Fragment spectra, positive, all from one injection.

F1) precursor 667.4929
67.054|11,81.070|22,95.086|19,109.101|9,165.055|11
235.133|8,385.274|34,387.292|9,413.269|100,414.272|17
Best formula C42H66O6 as [M+H]+; not identified further. Elutes at 392 s.
Peak formulas, by exact mass: 67.054 C5H7+; 81.070 C6H9+; 95.086 C7H11+; 109.101 C8H13+; 165.055 C9H9O3+; 235.133 C14H19O3+; 385.274 C25H37O3+; 413.269 C26H37O4+

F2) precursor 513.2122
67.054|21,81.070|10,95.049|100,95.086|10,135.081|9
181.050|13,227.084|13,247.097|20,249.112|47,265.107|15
Composition C28H33O9+; not identified further. (p = 1.00). Elutes at 390 s.
Peak formulas, by exact mass: 67.054 C5H7+; 81.070 C6H9+; 95.049 C6H7O+; 95.086 C7H11+; 135.081 C9H11O+; 181.050 C9H9O4+; 247.097 C14H15O4+; 249.112 C14H17O4+; 265.107 C14H17O5+
Candidates for C28H32O9 [M+H]+, with the chance of each: Bisvertinolone, CC=CC=CC(=O)C1=C(O)C2(C)C3C(C(=O)C=CC=CC)=C(O)C(C)=C(O)C3(C)OC2(O)C(C)(O)C1=O (0.30); not listed (0.70)

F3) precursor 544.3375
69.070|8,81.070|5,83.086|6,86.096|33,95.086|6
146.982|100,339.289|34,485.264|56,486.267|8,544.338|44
Lipid LPC 18:1 (C26H52NO7P, [M+Na]+); chains and positions are not fixed. (p = 0.90). Elutes at 391 s.
Peak formulas, by exact mass: 69.070 C5H9+; 81.070 C6H9+; 83.086 C6H11+; 86.096 C5H12N+; 95.086 C7H11+; 146.982 C2H5NaO4P+; 339.289 C21H39O3+; 485.264 C23H43NaO7P+ (loss of C3H9N); 544.338 precursor

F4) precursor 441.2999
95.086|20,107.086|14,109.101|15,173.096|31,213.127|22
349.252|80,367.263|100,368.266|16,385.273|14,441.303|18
Composition C28H41O4+; not identified further. (p = 1.00). Elutes at 393 s.
Peak formulas, by exact mass: 95.086 C7H11+; 107.086 C8H11+; 109.101 C8H13+; 173.096 C12H13O+; 213.127 C15H17O+; 349.252 C25H33O+ (loss of C3H8O3); 367.263 C25H35O2+ (loss of C3H6O2); 385.273 C25H37O3+ (loss of C3H4O); 441.303 precursor

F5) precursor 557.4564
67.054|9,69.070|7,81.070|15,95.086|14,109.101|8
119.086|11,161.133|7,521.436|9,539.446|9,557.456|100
Level 4: C36H61O4+. Elutes at 391 s.
Peak formulas, by exact mass: 67.054 C5H7+; 69.070 C5H9+; 81.070 C6H9+; 95.086 C7H11+; 109.101 C8H13+; 119.086 C9H11+; 161.133 C12H17+; 521.436 C36H57O2+ (loss of 2 H2O); 539.446 C36H59O3+ (loss of H2O); 557.456 precursor

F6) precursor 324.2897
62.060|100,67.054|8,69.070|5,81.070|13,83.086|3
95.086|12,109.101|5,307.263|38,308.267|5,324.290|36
Lipid NAE 18:2 (C20H37NO2, [M+H]+); chains and positions are not fixed. (p = 0.96). Elutes at 391 s.
Peak formulas, by exact mass: 62.060 C2H8NO+; 67.054 C5H7+; 69.070 C5H9+; 81.070 C6H9+; 95.086 C7H11+; 109.101 C8H13+; 307.263 C20H35O2+ (loss of NH3); 324.290 precursor

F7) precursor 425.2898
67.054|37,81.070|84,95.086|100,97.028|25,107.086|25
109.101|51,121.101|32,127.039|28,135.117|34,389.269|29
Best ion formula, uncertain: C24H41O6+. (p = 0.88). Elutes at 391 s.
Peak formulas, by exact mass: 67.054 C5H7+; 81.070 C6H9+; 95.086 C7H11+; 97.028 C5H5O2+; 107.086 C8H11+; 109.101 C8H13+; 121.101 C9H13+; 127.039 C6H7O3+; 135.117 C10H15+; 389.269 C24H37O4+ (loss of 2 H2O)

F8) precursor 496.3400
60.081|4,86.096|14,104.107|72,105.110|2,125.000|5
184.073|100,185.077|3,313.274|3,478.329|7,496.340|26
Level 3: LPC 16:0 | C24H50NO7P | [M+H]+. Elutes at 390 s.
Peak formulas, by exact mass: 60.081 C3H10N+; 86.096 C5H12N+; 104.107 C5H14NO+; 125.000 C2H6O4P+; 184.073 C5H15NO4P+; 478.329 C24H49NO6P+ (loss of H2O); 496.340 precursor

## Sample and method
Organism: Alternaria
Acquired on: Q Exactive
Study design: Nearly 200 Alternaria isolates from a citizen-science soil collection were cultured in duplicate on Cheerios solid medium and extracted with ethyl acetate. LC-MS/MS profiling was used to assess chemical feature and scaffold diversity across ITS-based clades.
Material: fungal culture extract
Method: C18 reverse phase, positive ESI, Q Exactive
Time: 3 weeks
Extract: ethyl acetate
Data set: Chemical and Genetic Fungal Diversity
